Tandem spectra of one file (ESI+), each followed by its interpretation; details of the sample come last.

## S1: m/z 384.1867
m/z 173.1174 = 1000 C9H17O3+ / 71.0863 = 925 C5H11+ / 191.1279 = 815 C9H19O4+ / 99.0809 = 771 C6H11O+ / 141.0182 = 157 C6H5O4+ / 85.0291 = 115 C4H5O2+ / 117.0913 = 77 C6H13O2+ / 95.0133 = 71 C5H3O2+ / 57.0344 = 54 C3H5O+ / 113.0236 = 45 C5H5O3+.
Call: Ion C15H30NO10+, likely [M+NH4]+ of C15H26O10; structure open. Class: Fatty Acyls. Confidence 0.99. Collision energy 27.5.

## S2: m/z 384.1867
m/z 173.1174 = 1000 C9H17O3+ / 71.0863 = 925 C5H11+ / 191.1279 = 815 C9H19O4+ / 99.0809 = 771 C6H11O+ / 141.0182 = 157 C6H5O4+ / 85.0291 = 115 C4H5O2+ / 117.0913 = 77 C6H13O2+ / 95.0133 = 71 C5H3O2+ / 57.0344 = 54 C3H5O+ / 113.0236 = 45 C5H5O3+.
Call: Ion C15H30NO10+, likely [M+NH4]+ of C15H26O10; structure open. Class: Fatty Acyls. Confidence 0.99. Collision energy 27.5.

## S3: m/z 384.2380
m/z 384.2385 = 1000 C20H34NO6+ (precursor) / 366.2273 = 348 C20H32NO5+ (loss of H2O) / 292.1904 = 168 C17H26NO3+ (loss of C3H8O3) / 115.0392 = 58 C5H7O3+ / 85.0291 = 51 C4H5O2+ / 70.0659 = 40 C4H8N+ / 348.2165 = 39 C20H30NO4+ (loss of 2 H2O) / 110.0715 = 38 / 367.2305 = 38 / 69.0343 = 33 C4H5O+.
Call: Ion C20H34NO6+, likely [M+H]+ of C20H33NO6; structure open. Confidence 0.84. Collision energy 27.5.

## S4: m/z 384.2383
m/z 384.2381 = 1000 C20H34NO6+ (precursor) / 366.2276 = 298 C20H32NO5+ (loss of H2O) / 292.1906 = 113 C17H26NO3+ (loss of C3H8O3) / 159.1017 = 91 C8H15O3+ / 348.2165 = 77 C20H30NO4+ (loss of 2 H2O) / 85.0655 = 54 C5H9O+ / 236.1643 = 53 C14H22NO2+ / 70.0659 = 48 C4H8N+ / 177.1123 = 45 C8H17O4+ / 57.0708 = 43 C4H9+.
Call: Ion C20H34NO6+, likely [M+H]+ of C20H33NO6; structure open. Confidence 0.76. Collision energy 27.5.

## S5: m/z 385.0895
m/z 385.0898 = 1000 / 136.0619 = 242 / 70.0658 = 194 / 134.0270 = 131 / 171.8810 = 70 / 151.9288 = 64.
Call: Unknown. Collision energy 27.5.

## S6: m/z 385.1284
m/z 135.0441 = 1000 C8H7O2+ / 385.1281 = 370 C21H21O7+ (precursor) / 181.0495 = 130 C9H9O4+ / 355.1177 = 110 C20H19O6+ (loss of CH2O) / 167.0704 = 86 C9H11O3+ / 79.0549 = 38 / 173.0599 = 32 / 136.0476 = 30 / 149.0234 = 30 / 95.0496 = 25.
Call: The ion is C21H21O7+. Confidence 0.98. Collision energy 27.5.

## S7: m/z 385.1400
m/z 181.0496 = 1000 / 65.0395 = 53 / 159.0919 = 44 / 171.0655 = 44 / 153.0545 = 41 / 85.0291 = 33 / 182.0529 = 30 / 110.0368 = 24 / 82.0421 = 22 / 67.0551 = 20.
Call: Unknown. Collision energy 27.5.

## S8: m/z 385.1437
m/z 107.0496 = 1000 C7H7O+ / 131.0493 = 378 C9H7O+ / 263.1068 = 289 C18H15O2+ / 169.0648 = 120 C12H9O+ / 105.0340 = 100 C7H5O+ / 235.1116 = 73 C17H15O+ / 103.0547 = 70 C8H7+ / 220.0886 = 60 / 202.0781 = 51 / 245.0958 = 50 C18H13O+.
Call: Tentative composition C25H21O4+. Confidence 0.79. Collision energy 27.5.

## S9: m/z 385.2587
m/z 293.2108 = 1000 C18H29O3+ (loss of C3H8O3) / 55.0551 = 798 C4H7+ / 67.0551 = 692 C5H7+ / 81.0706 = 601 C6H9+ / 189.1123 = 575 C9H17O4+ / 97.1017 = 526 C7H13+ / 125.0964 = 518 C8H13O+ / 385.2590 = 430 C21H37O6+ (precursor) / 79.0549 = 420 C6H7+ / 83.0862 = 394 C6H11+.
Call: The ion is C21H37O6+. Confidence 1.00. Collision energy 27.5.

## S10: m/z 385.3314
m/z 385.3311 = 1000 C23H45O4+ (precursor) / 69.0707 = 498 C5H9+ / 55.0551 = 395 C4H7+ / 57.0708 = 351 C4H9+ / 83.0862 = 340 C6H11+ / 97.1017 = 252 C7H13+ / 71.0863 = 229 C5H11+ / 81.0705 = 228 C6H9+ / 95.0860 = 191 C7H11+ / 57.0344 = 177 C3H5O+.
Call: Ion C23H45O4+, likely [M+H]+ of C23H44O4; structure open. Confidence 0.95. Collision energy 27.5.

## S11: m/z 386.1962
m/z 386.1959 = 1000 C22H28NO5+ (precursor) / 162.1277 = 130 C11H16N+ / 190.1226 = 83 C12H16NO+ / 312.1597 = 83 C19H22NO3+ (loss of C3H6O2) / 289.1670 = 71 C17H23NO3+• / 368.1857 = 57 C22H26NO4+ (loss of H2O) / 358.2013 = 45 C21H28NO4+ (loss of CO) / 288.1592 = 43 C17H22NO3+ (loss of C5H6O2) / 174.1278 = 30 C12H16N+ / 342.2060 = 30 C21H28NO3+ (loss of CO2).
Call: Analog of Protostemotinine (COC1=C(C)C(=O)OC12C(=O)C(C)=C1CCCCN3C(C4CC(C)C(=O)O4)CCC132); mass difference -30.0106, -CH2O. 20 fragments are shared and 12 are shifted. Likely C22H27NO5, observed as [M+H]+. The formula is firmer than the structure. Collision energy 27.5.

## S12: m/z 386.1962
m/z 386.1962 = 1000 C22H28NO5+ (precursor) / 368.1857 = 83 C22H26NO4+ (loss of H2O) / 162.1280 = 64 C11H16N+ / 312.1600 = 53 C19H22NO3+ (loss of C3H6O2) / 190.1226 = 42 C12H16NO+ / 289.1669 = 38 C17H23NO3+• / 174.1276 = 37 C12H16N+ / 342.2081 = 34 / 288.1592 = 27 C17H22NO3+ (loss of C5H6O2) / 358.2016 = 27 C21H28NO4+ (loss of CO).
Call: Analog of Protostemotinine (COC1=C(C)C(=O)OC12C(=O)C(C)=C1CCCCN3C(C4CC(C)C(=O)O4)CCC132); mass difference -30.0106, -CH2O. (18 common, 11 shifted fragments) That gives C22H27NO5 ([M+H]+). Treat the relationship as a lead only. Collision energy 27.5.

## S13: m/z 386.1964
m/z 386.1962 = 1000 C22H28NO5+ (precursor) / 242.1540 = 357 C16H20NO+ / 340.1909 = 321 C21H26NO3+ (loss of CH2O2) / 260.1647 = 226 C16H22NO2+ / 368.1856 = 204 C22H26NO4+ (loss of H2O) / 214.1589 = 161 C15H20N+ / 172.1122 = 157 C12H14N+ / 99.0446 = 144 C5H7O2+ / 270.1490 = 129 C17H20NO2+ / 185.1201 = 128 C13H15N+•.
Call: Ion C22H28NO5+, likely [M+H]+ of C22H27NO5; structure open. Confidence 0.95. Collision energy 27.5.
Ranked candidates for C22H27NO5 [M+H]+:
  0.10 CC1=CC(C2OC3CCCn4c(C5CC(C)C(=O)O5)ccc4C3C2C)OC1=O
  0.90 something else

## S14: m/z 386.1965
m/z 386.1962 = 1000 C22H28NO5+ (precursor) / 242.1541 = 335 C16H20NO+ / 340.1909 = 322 C21H26NO3+ (loss of CH2O2) / 368.1857 = 201 C22H26NO4+ (loss of H2O) / 260.1648 = 183 C16H22NO2+ / 99.0446 = 124 C5H7O2+ / 214.1590 = 124 C15H20N+ / 172.1122 = 122 C12H14N+ / 185.1200 = 122 C13H15N+• / 270.1488 = 116 C17H20NO2+.
Call: Ion C22H28NO5+, likely [M+H]+ of C22H27NO5; structure open. Confidence 0.95. Collision energy 27.5.
Ranked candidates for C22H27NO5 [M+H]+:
  0.10 CC1=CC(C2OC3CCCn4c(C5CC(C)C(=O)O5)ccc4C3C2C)OC1=O
  0.90 something else

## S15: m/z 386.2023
m/z 85.0291 = 1000 C4H5O2+ / 73.0292 = 577 C3H5O2+ / 97.0290 = 499 C5H5O2+ / 69.0343 = 440 C4H5O+ / 145.0495 = 424 C6H9O4+ / 133.0496 = 393 C5H9O4+ / 115.0394 = 300 C5H7O3+ / 127.0392 = 293 C6H7O3+ / 163.0604 = 236 C6H11O5+ / 57.0344 = 176 C3H5O+.
Call: Ion C15H32NO10+, likely [M+NH4]+ of C15H28O10; structure open. Confidence 0.99. Collision energy 27.5.

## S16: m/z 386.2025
m/z 85.0291 = 1000 C4H5O2+ / 145.0495 = 604 C6H9O4+ / 73.0292 = 568 C3H5O2+ / 97.0289 = 547 C5H5O2+ / 69.0343 = 409 C4H5O+ / 127.0392 = 336 C6H7O3+ / 163.0602 = 335 C6H11O5+ / 115.0394 = 316 C5H7O3+ / 57.0344 = 287 C3H5O+ / 111.0808 = 286 C7H11O+.
Call: Ion C15H32NO10+, likely [M+NH4]+ of C15H28O10; structure open. Confidence 0.97. Collision energy 27.5.

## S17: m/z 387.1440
m/z 137.0598 = 1000 C8H9O2+ / 191.0703 = 486 C11H11O3+ / 387.1439 = 411 C21H23O7+ (precursor) / 151.0391 = 338 C8H7O3+ / 181.0496 = 268 C9H9O4+ / 163.0754 = 124 C10H11O2+ / 131.0493 = 122 C9H7O+ / 167.0704 = 113 C9H11O3+ / 103.0547 = 109 C8H7+ / 357.1333 = 108 C20H21O6+ (loss of CH2O).
Call: The ion is C21H23O7+. Confidence 1.00. Collision energy 27.5.

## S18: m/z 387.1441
m/z 137.0598 = 1000 C8H9O2+ / 191.0703 = 478 C11H11O3+ / 387.1440 = 321 C21H23O7+ (precursor) / 151.0391 = 310 C8H7O3+ / 181.0496 = 261 C9H9O4+ / 163.0755 = 115 C10H11O2+ / 357.1331 = 110 C20H21O6+ (loss of CH2O) / 103.0547 = 108 C8H7+ / 131.0493 = 101 C9H7O+ / 167.0705 = 99 C9H11O3+.
Call: The ion is C21H23O7+. Confidence 1.00. Collision energy 27.5.

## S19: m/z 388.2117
m/z 388.2117 = 1000 C22H30NO5+ (precursor) / 314.1749 = 200 C19H24NO3+ (loss of C3H6O2) / 85.0290 = 42 C4H5O2+ / 182.1175 = 42 C10H16NO2+ / 217.0863 = 33 C13H13O3+ / 122.0966 = 28 C8H12N+ / 127.0392 = 28 C6H7O3+ / 105.0188 = 25 C3H5O4+ / 110.0969 = 25 C7H12N+ / 69.0343 = 24 C4H5O+.
Call: Ion C22H30NO5+, likely [M+H]+ of C22H29NO5; structure open. Confidence 0.96. Collision energy 27.5.

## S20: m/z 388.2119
m/z 388.2117 = 1000 C22H30NO5+ (precursor) / 314.1751 = 120 C19H24NO3+ (loss of C3H6O2) / 105.0703 = 94 C8H9+ / 182.1178 = 71 C10H16NO2+ / 152.1070 = 47 C9H14NO+ / 81.0704 = 36 C6H9+ / 122.0966 = 35 C8H12N+ / 150.0913 = 33 C9H12NO+ / 134.0965 = 27 C9H12N+ / 137.0597 = 23 C8H9O2+.
Call: The ion is C22H30NO5+. Confidence 1.00. Collision energy 27.5.

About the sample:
Species named by the depositors: Stemona japonica
Mass spectrometer: Q Exactive
Project: Reference metabolome of Stemona japonica, several tissues, redundant spectra removed
